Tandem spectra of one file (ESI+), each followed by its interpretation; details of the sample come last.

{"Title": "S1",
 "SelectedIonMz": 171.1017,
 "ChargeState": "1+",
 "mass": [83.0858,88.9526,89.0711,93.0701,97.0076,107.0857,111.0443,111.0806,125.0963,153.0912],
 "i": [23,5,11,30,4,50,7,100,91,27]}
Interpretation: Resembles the [M+H]+ spectrum of 3-phenyllactic acid (O=C(O)C(O)Cc1ccccc1, m/z 167.0703); the precursor differs by +H4. Ion C9H15O3+, neutral C9H14O3. Likely change: four more hydrogens. The link is tentative. Elutes at 4.2 min.
Peak formulas, by exact mass: 83.0858: C6H11+ loss of C3H4O3 | 93.0701: C7H9+ loss of C2H6O3 | 107.0857: C8H11+ loss of CH2O2 + H2O | 111.0806: C7H11O+ loss of C2H4O2 | 125.0963: C8H13O+ loss of CH2O2 | 153.0912: C9H13O2+ loss of H2O

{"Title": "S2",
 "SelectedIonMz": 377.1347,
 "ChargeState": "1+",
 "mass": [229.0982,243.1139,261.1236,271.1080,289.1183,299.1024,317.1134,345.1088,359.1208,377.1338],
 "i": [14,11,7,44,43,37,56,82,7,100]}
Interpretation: Ion formula C18H21N2O7+; adduct and structure open. (p = 0.99). Elutes at 4.2 min.
Peak formulas, by exact mass: 229.0982: C13H13N2O2+ | 243.1139: C14H15N2O2+ | 261.1236: C14H17N2O3+ | 271.1080: C15H15N2O3+ | 289.1183: C15H17N2O4+ loss of C3H4O3 | 299.1024: C16H15N2O4+ loss of C2H6O3 | 317.1134: C16H17N2O5+ loss of C2H4O2 | 345.1088: C17H17N2O6+ loss of CH4O | 377.1338: C18H21N2O7+ (precursor)

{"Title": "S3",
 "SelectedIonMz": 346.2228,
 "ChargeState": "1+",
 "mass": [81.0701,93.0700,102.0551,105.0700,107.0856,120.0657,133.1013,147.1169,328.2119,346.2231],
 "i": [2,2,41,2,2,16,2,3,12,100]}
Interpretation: C17H32NO6+; most likely C17H31NO6 as [M+H]+. No structure assigned. (p = 0.75). Elutes at 4.3 min.
Peak formulas, by exact mass: 81.0701: C6H9+ | 93.0700: C7H9+ | 102.0551: C4H8NO2+ | 105.0700: C8H9+ | 107.0856: C8H11+ | 120.0657: C4H10NO3+ | 133.1013: C10H13+ | 147.1169: C11H15+ | 328.2119: C17H30NO5+ loss of H2O | 346.2231: C17H32NO6+ (precursor)

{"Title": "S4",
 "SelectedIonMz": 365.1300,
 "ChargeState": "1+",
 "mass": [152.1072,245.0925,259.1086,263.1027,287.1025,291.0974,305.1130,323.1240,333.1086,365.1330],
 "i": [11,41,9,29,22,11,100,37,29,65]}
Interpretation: No confident match or formula. Elutes at 4.3 min.

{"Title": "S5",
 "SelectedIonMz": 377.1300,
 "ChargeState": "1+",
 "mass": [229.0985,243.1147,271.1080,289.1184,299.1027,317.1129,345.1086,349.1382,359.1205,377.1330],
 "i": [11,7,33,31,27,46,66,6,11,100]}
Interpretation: Unassigned. Elutes at 4.3 min.

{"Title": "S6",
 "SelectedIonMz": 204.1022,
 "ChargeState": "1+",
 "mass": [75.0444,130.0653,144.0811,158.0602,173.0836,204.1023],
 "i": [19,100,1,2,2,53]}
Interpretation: Ion formula C12H14NO2+; adduct and structure open. (p = 0.99). Elutes at 4.4 min.
Peak formulas, by exact mass: 75.0444: C3H7O2+ | 130.0653: C9H8N+ loss of C3H6O2 | 204.1023: C12H14NO2+ (precursor)

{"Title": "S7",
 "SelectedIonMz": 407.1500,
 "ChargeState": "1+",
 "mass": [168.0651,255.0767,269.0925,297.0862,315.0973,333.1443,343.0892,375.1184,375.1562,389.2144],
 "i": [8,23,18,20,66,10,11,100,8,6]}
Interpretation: Unknown. Elutes at 4.4 min.

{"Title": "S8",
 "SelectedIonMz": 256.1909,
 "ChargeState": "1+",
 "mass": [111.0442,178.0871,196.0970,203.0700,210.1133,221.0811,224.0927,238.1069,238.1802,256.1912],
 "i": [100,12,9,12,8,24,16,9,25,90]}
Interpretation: Ion formula C14H26NO3+; adduct and structure open. (p = 0.99). Elutes at 4.4 min.
Peak formulas, by exact mass: 111.0442: C6H7O2+ | 238.1802: C14H24NO2+ loss of H2O | 256.1912: C14H26NO3+ (precursor)

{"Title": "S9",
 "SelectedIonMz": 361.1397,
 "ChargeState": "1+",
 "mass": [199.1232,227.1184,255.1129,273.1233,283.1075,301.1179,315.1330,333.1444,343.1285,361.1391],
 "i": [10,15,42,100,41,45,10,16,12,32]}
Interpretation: C18H21N2O6+; most likely C18H20N2O6 as [M+H]+. No structure assigned. (p = 0.97). Elutes at 4.4 min.
Peak formulas, by exact mass: 199.1232: C13H15N2+ | 227.1184: C14H15N2O+ | 255.1129: C15H15N2O2+ | 273.1233: C15H17N2O3+ loss of C3H4O3 | 283.1075: C16H15N2O3+ loss of C2H6O3 | 301.1179: C16H17N2O4+ loss of C2H4O2 | 315.1330: C17H19N2O4+ loss of CH2O2 | 333.1444: C17H21N2O5+ loss of CO | 343.1285: C18H19N2O5+ loss of H2O | 361.1391: C18H21N2O6+ (precursor)
Candidates for C18H20N2O6 [M+H]+, with the chance of each: CC1=C(CCC(=O)O)C(=Cc2[nH]c(C=O)c(C)c2CCC(=O)O)NC1=O (in silico): 9% | Cc1c(-c2[nH]c(C=O)c(CCC(=O)O)c2C)[nH]c(C=O)c1CCC(=O)O (in silico): 3% | Cc1c(C=O)[nH]c(-c2[nH]c(C=O)c(C)c2CCC(=O)O)c1CCC(=O)O (in silico): 3% | none of these: 85%

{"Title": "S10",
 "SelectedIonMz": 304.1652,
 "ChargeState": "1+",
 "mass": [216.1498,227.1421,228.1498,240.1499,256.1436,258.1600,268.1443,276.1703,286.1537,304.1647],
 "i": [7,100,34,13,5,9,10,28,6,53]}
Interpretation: C16H22N3O3+; most likely C16H21N3O3 as [M+H]+. No structure assigned. (p = 0.73). Elutes at 4.4 min.
Peak formulas, by exact mass: 216.1498: C13H18N3+ loss of C3H4O3 | 227.1421: C14H17N3+• | 228.1498: C14H18N3+ loss of C2H4O3 | 240.1499: C15H18N3+ loss of CH2O2 + H2O | 258.1600: C15H20N3O+ loss of CH2O2 | 268.1443: C16H18N3O+ loss of 2 H2O | 276.1703: C15H22N3O2+ loss of CO | 304.1647: C16H22N3O3+ (precursor)

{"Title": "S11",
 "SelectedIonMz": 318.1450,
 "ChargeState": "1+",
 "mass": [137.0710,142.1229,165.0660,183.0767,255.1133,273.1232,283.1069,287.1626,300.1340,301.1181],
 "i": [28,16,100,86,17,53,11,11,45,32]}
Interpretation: Ion formula C16H20N3O4+; adduct and structure open. (p = 0.99). Elutes at 4.4 min.
Peak formulas, by exact mass: 137.0710: C7H9N2O+ | 142.1229: C8H16NO+ | 165.0660: C8H9N2O2+ | 183.0767: C8H11N2O3+ | 255.1133: C15H15N2O2+ loss of CH5NO2 | 273.1232: C15H17N2O3+ loss of CH3NO | 283.1069: C16H15N2O3+ loss of H2O + NH3 | 300.1340: C16H18N3O3+ loss of H2O | 301.1181: C16H17N2O4+ loss of NH3

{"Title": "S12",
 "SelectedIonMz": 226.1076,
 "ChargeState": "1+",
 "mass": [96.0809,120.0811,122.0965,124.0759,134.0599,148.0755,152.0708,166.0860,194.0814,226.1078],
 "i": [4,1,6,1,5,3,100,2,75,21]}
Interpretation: C11H16NO4+; most likely C11H15NO4 as [M+H]+. No structure assigned. (p = 0.91). Elutes at 4.5 min.
Peak formulas, by exact mass: 122.0965: C8H12N+ | 134.0599: C8H8NO+ loss of C3H8O3 | 152.0708: C8H10NO2+ loss of C3H6O2 | 194.0814: C10H12NO3+ loss of CH4O | 226.1078: C11H16NO4+ (precursor)

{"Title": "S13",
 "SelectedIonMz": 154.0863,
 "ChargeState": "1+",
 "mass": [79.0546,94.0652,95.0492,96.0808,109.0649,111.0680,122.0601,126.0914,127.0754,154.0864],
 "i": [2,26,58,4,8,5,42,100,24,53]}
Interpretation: Ion formula C8H12NO2+; adduct and structure open. (p = 1.00). Elutes at 4.5 min.
Peak formulas, by exact mass: 94.0652: C6H8N+ loss of C2H4O2 | 95.0492: C6H7O+ loss of C2H5NO | 96.0808: C6H10N+ loss of C2H2O2 | 109.0649: C7H9O+ loss of CH3NO | 122.0601: C7H8NO+ loss of CH4O | 126.0914: C7H12NO+ loss of CO | 127.0754: C7H11O2+ loss of HCN | 154.0864: C8H12NO2+ (precursor)

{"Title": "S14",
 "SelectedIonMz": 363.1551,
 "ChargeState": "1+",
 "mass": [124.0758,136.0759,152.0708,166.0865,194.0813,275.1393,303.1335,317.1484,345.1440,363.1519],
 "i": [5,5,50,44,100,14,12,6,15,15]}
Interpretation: Ion formula probably C18H23N2O6+. (p = 0.50). Elutes at 4.5 min.
Peak formulas, by exact mass: 124.0758: C7H10NO+ | 136.0759: C8H10NO+ | 152.0708: C8H10NO2+ | 166.0865: C9H12NO2+ | 194.0813: C10H12NO3+ | 275.1393: C15H19N2O3+ loss of C3H4O3 | 303.1335: C16H19N2O4+ loss of C2H4O2 | 345.1440: C18H21N2O5+ loss of H2O | 363.1519: C18H23N2O6+ (precursor)

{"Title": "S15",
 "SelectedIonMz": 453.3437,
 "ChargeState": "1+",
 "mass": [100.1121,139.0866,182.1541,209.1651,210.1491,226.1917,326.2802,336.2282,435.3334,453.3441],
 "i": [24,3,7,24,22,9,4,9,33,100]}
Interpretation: Ion formula C24H45N4O4+; adduct and structure open. Class: Lactams. (p = 1.00). Elutes at 4.6 min.
Peak formulas, by exact mass: 100.1121: C6H14N+ | 139.0866: C7H11N2O+ | 182.1541: C11H20NO+ | 209.1651: C12H21N2O+ | 210.1491: C12H20NO2+ | 226.1917: C12H24N3O+ | 326.2802: C18H36N3O2+ | 336.2282: C18H30N3O3+ | 435.3334: C24H43N4O3+ loss of H2O | 453.3441: C24H45N4O4+ (precursor)

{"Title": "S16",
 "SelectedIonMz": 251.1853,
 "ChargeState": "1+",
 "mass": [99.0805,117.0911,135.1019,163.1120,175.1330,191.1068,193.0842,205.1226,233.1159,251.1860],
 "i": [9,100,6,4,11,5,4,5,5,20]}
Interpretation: C12H27O5+; most likely C12H26O5 as [M+H]+. No structure assigned. (p = 0.99). Elutes at 4.7 min.
Peak formulas, by exact mass: 99.0805: C6H11O+ | 117.0911: C6H13O2+ | 135.1019: C6H15O3+ | 163.1120: C11H15O+ loss of CH12O4 | 175.1330: C9H19O3+ loss of C3H8O2 | 251.1860: C12H27O5+ (precursor)

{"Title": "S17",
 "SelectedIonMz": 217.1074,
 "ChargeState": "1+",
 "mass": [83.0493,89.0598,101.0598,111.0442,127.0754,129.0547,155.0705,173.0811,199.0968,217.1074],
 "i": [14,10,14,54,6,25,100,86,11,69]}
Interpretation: Ion formula C10H17O5+; adduct and structure open. (p = 0.99). Elutes at 4.7 min.
Peak formulas, by exact mass: 83.0493: C5H7O+ | 89.0598: C4H9O2+ | 101.0598: C5H9O2+ | 111.0442: C6H7O2+ | 127.0754: C7H11O2+ loss of C3H6O3 | 129.0547: C6H9O3+ loss of C4H8O2 | 155.0705: C8H11O3+ loss of C2H6O2 | 173.0811: C8H13O4+ loss of C2H4O | 199.0968: C10H15O4+ loss of H2O | 217.1074: C10H17O5+ (precursor)

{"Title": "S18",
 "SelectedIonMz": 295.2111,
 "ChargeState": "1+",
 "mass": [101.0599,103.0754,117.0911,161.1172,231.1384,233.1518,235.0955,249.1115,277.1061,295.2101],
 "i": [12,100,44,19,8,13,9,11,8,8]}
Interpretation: C14H31O6+; most likely C14H30O6 as [M+H]+. No structure assigned. (p = 0.92). Elutes at 4.8 min.
Peak formulas, by exact mass: 101.0599: C5H9O2+ | 103.0754: C5H11O2+ | 117.0911: C6H13O2+ | 161.1172: C8H17O3+ | 295.2101: C14H31O6+ (precursor)

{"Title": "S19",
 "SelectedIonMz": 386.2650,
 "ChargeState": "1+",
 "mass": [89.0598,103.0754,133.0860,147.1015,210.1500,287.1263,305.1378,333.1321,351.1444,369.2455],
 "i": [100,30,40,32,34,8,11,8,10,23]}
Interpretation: Ion formula C19H36N3O5+; adduct and structure open. (p = 0.91). Elutes at 4.8 min.
Peak formulas, by exact mass: 103.0754: C5H11O2+ | 147.1015: C7H15O3+ | 210.1500: C12H20NO2+

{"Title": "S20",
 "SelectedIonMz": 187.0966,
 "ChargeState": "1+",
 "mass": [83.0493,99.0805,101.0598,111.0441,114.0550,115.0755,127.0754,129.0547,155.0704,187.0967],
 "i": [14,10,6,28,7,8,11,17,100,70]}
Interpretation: Ion formula C9H15O4+; adduct and structure open. (p = 0.99). Elutes at 4.8 min.
Peak formulas, by exact mass: 83.0493: C5H7O+ | 99.0805: C6H11O+ loss of C3H4O3 | 101.0598: C5H9O2+ loss of C4H6O2 | 111.0441: C6H7O2+ loss of C3H8O2 | 115.0755: C6H11O2+ loss of C3H4O2 | 127.0754: C7H11O2+ loss of C2H4O2 | 129.0547: C6H9O3+ loss of C3H6O | 155.0704: C8H11O3+ loss of CH4O | 187.0967: C9H15O4+ (precursor)

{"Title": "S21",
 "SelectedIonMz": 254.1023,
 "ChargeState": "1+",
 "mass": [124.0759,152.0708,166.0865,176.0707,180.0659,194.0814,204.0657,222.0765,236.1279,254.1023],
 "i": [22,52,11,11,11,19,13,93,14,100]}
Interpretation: Ion formula C12H16NO5+; adduct and structure open. (p = 1.00). Elutes at 4.8 min.
Peak formulas, by exact mass: 124.0759: C7H10NO+ | 152.0708: C8H10NO2+ | 166.0865: C9H12NO2+ loss of C3H4O3 | 176.0707: C10H10NO2+ loss of C2H6O3 | 180.0659: C9H10NO3+ loss of C3H6O2 | 194.0814: C10H12NO3+ loss of C2H4O2 | 204.0657: C11H10NO3+ loss of CH6O2 | 222.0765: C11H12NO4+ loss of CH4O | 254.1023: C12H16NO5+ (precursor)

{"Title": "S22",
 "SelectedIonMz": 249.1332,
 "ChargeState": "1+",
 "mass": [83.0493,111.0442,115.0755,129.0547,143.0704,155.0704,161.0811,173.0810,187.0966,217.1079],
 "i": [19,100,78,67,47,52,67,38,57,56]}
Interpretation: Ion formula C11H21O6+; adduct and structure open. (p = 1.00). Elutes at 4.8 min.
Peak formulas, by exact mass: 83.0493: C5H7O+ | 111.0442: C6H7O2+ | 115.0755: C6H11O2+ | 129.0547: C6H9O3+ | 143.0704: C7H11O3+ | 155.0704: C8H11O3+ loss of C3H10O3 | 161.0811: C7H13O4+ loss of C4H8O2 | 173.0810: C8H13O4+ loss of C3H8O2 | 187.0966: C9H15O4+ loss of C2H6O2 | 217.1079: C10H17O5+ loss of CH4O

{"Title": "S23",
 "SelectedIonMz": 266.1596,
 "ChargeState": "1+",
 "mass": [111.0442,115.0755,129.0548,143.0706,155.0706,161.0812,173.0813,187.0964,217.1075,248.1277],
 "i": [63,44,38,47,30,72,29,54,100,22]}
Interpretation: C11H24NO6+; most likely C11H20O6 as [M+NH4]+. No structure assigned. (p = 0.98). Elutes at 4.8 min.
Peak formulas, by exact mass: 111.0442: C6H7O2+ | 115.0755: C6H11O2+ | 129.0548: C6H9O3+ | 143.0706: C7H11O3+ | 155.0706: C8H11O3+ | 161.0812: C7H13O4+ | 173.0813: C8H13O4+ loss of C3H11NO2 | 187.0964: C9H15O4+ loss of C2H9NO2 | 217.1075: C10H17O5+ loss of CH7NO
Candidates for C11H20O6 [M+NH4]+, with the chance of each: 6-O-[2-(2-hydroxyethoxy)ethyl] 1-O-methyl hexanedioate, COC(=O)CCCCC(=O)OCCOCCO (in silico): 15% | O=C(O)CCCCCC(=O)OCCOCCO (in silico): 3% | none of these: 82%

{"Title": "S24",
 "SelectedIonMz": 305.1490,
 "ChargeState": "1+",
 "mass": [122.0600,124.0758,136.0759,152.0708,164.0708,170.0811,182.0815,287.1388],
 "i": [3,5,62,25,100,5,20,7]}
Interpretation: Ion formula C16H21N2O4+; adduct and structure open. Class: Pyridines and derivatives. (p = 1.00). Elutes at 4.9 min.
Peak formulas, by exact mass: 124.0758: C7H10NO+ | 136.0759: C8H10NO+ | 152.0708: C8H10NO2+ | 164.0708: C9H10NO2+ | 170.0811: C8H12NO3+ | 182.0815: C9H12NO3+ | 287.1388: C16H19N2O3+ loss of H2O

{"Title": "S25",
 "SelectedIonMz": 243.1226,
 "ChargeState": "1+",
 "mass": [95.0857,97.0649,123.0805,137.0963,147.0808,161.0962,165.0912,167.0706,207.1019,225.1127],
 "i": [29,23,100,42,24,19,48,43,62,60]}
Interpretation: C12H19O5+; most likely C12H18O5 as [M+H]+. No structure assigned. (p = 0.75). Elutes at 4.9 min.
Peak formulas, by exact mass: 95.0857: C7H11+ | 97.0649: C6H9O+ | 123.0805: C8H11O+ | 137.0963: C9H13O+ | 147.0808: C10H11O+ loss of C2H8O4 | 161.0962: C11H13O+ loss of CH6O4 | 165.0912: C10H13O2+ loss of C2H6O3 | 167.0706: C9H11O3+ loss of C3H8O2 | 207.1019: C12H15O3+ loss of 2 H2O | 225.1127: C12H17O4+ loss of H2O

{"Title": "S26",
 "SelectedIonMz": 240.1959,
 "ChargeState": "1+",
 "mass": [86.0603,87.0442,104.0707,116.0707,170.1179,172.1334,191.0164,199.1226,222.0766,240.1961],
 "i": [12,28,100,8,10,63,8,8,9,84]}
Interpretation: C14H26NO2+; most likely C14H25NO2 as [M+H]+. No structure assigned. (p = 0.91). Elutes at 4.9 min.
Peak formulas, by exact mass: 86.0603: C4H8NO+ | 87.0442: C4H7O2+ | 104.0707: C4H10NO2+ | 116.0707: C5H10NO2+ | 170.1179: C9H16NO2+ loss of C5H10 | 172.1334: C9H18NO2+ loss of C5H8 | 240.1961: C14H26NO2+ (precursor)
Candidates for C14H25NO2 [M+H]+, with the chance of each: CC(C)=CCN(CC=C(C)C)CCCC(=O)O (in silico): 11% | none of these: 89%

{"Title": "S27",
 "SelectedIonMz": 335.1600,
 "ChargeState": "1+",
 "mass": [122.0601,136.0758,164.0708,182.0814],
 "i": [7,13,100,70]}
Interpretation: Ion formula C17H23N2O5+; adduct and structure open. (p = 0.97). Elutes at 4.9 min.
Peak formulas, by exact mass: 122.0601: C7H8NO+ | 136.0758: C8H10NO+ | 164.0708: C9H10NO2+ | 182.0814: C9H12NO3+
Candidates for C17H22N2O5 [M+H]+, with the chance of each: CC(=O)c1c(C)[nH]c(C(=O)N2CC3COCCC3(C(=O)O)C2)c1C: 34% | none of these: 66%

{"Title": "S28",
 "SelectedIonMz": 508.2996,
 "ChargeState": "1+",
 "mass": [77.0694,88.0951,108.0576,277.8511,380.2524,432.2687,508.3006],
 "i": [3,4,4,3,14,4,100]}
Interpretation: No confident match or formula. Elutes at 5.0 min.

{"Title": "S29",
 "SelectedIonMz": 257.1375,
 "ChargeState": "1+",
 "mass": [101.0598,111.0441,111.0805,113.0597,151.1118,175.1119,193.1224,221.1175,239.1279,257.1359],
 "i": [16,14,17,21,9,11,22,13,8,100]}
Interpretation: No confident match or formula. Elutes at 5.0 min.

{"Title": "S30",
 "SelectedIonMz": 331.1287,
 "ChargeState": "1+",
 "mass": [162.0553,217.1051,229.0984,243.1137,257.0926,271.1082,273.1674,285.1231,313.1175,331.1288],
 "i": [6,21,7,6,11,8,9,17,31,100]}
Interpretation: Ion formula C17H19N2O5+; adduct and structure open. (p = 0.99). Elutes at 5.1 min.
Peak formulas, by exact mass: 162.0553: C9H8NO2+ | 243.1137: C14H15N2O2+ loss of C3H4O3 | 257.0926: C14H13N2O3+ loss of C3H6O2 | 271.1082: C15H15N2O3+ loss of C2H4O2 | 285.1231: C16H17N2O3+ loss of CH2O2 | 313.1175: C17H17N2O4+ loss of H2O | 331.1288: C17H19N2O5+ (precursor)

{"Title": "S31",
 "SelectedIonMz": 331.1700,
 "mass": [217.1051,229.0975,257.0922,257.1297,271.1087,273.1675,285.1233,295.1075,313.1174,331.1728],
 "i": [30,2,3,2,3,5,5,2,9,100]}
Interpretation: No annotation. Elutes at 5.1 min.

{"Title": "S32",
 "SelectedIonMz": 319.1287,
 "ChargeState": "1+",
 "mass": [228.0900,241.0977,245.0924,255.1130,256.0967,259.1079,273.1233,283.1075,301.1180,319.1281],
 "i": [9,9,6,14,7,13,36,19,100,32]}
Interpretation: C16H19N2O5+; most likely C16H18N2O5 as [M+H]+. No structure assigned. (p = 0.91). Elutes at 5.1 min.
Peak formulas, by exact mass: 241.0977: C14H13N2O2+ loss of C2H6O3 | 245.0924: C13H13N2O3+ loss of C3H6O2 | 255.1130: C15H15N2O2+ loss of CH2O2 + H2O | 256.0967: C15H14NO3+ loss of CH5NO2 | 259.1079: C14H15N2O3+ loss of C2H4O2 | 273.1233: C15H17N2O3+ loss of CH2O2 | 283.1075: C16H15N2O3+ loss of 2 H2O | 301.1180: C16H17N2O4+ loss of H2O | 319.1281: C16H19N2O5+ (precursor)

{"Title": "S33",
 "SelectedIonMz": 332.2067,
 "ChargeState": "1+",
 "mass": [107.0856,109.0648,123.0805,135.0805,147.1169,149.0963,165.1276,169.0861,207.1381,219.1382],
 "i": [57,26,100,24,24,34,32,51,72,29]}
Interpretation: Ion formula C16H30NO6+; adduct and structure open. (p = 0.98). Elutes at 5.1 min.
Peak formulas, by exact mass: 107.0856: C8H11+ | 109.0648: C7H9O+ | 123.0805: C8H11O+ | 135.0805: C9H11O+ | 147.1169: C11H15+ | 149.0963: C10H13O+ | 165.1276: C11H17O+ | 169.0861: C9H13O3+ | 207.1381: C13H19O2+ | 219.1382: C14H19O2+

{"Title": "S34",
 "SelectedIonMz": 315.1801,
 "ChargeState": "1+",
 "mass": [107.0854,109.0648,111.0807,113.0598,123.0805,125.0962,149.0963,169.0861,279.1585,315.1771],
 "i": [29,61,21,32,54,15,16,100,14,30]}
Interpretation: Ion formula C16H27O6+; adduct and structure open. (p = 0.91). Elutes at 5.2 min.
Peak formulas, by exact mass: 107.0854: C8H11+ | 109.0648: C7H9O+ | 111.0807: C7H11O+ | 113.0598: C6H9O2+ | 123.0805: C8H11O+ | 125.0962: C8H13O+ | 149.0963: C10H13O+ | 169.0861: C9H13O3+ | 279.1585: C16H23O4+ loss of 2 H2O | 315.1771: C16H27O6+ (precursor)

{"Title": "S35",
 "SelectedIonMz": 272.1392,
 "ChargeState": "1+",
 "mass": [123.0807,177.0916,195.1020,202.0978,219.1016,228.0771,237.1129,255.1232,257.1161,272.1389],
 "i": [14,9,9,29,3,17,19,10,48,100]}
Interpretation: Unknown. Elutes at 5.2 min.

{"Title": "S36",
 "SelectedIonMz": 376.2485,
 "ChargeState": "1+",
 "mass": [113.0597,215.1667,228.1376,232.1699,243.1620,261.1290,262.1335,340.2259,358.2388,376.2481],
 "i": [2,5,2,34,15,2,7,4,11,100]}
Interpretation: Ion formula C22H34NO4+; adduct and structure open. (p = 1.00). Elutes at 5.3 min.
Peak formulas, by exact mass: 113.0597: C6H9O2+ | 215.1667: C15H21N+• | 228.1376: C15H18NO+ | 232.1699: C15H22NO+ | 243.1620: C16H21NO+• | 358.2388: C22H32NO3+ loss of H2O | 376.2481: C22H34NO4+ (precursor)

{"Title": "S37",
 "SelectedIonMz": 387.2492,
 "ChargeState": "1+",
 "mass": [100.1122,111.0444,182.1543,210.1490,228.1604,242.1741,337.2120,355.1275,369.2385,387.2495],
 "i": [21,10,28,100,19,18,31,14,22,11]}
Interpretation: C19H35N2O6+; most likely C19H34N2O6 as [M+H]+. No structure assigned. (p = 0.99). Elutes at 5.4 min.
Peak formulas, by exact mass: 100.1122: C6H14N+ | 111.0444: C6H7O2+ | 182.1543: C11H20NO+ | 210.1490: C12H20NO2+ | 228.1604: C12H22NO3+ | 337.2120: C18H29N2O4+ loss of CH6O2 | 369.2385: C19H33N2O5+ loss of H2O | 387.2495: C19H35N2O6+ (precursor)

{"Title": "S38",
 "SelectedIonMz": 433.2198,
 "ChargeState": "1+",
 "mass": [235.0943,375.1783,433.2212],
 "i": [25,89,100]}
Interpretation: Ion formula C22H34NaO7+; adduct and structure open. (p = 0.99). Elutes at 5.4 min.
Peak formulas, by exact mass: 235.0943: C11H16NaO4+ | 375.1783: C19H28NaO6+ loss of C3H6O | 433.2212: C22H34NaO7+ (precursor)

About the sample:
Sample origin: Pseudo-nitzschia hasleana
MS platform: Q-Exactive
Extract: filtered (DOM)
Material: culture dissolved organic matter
Project: Pseudonitzschia Metabolomes
Accession: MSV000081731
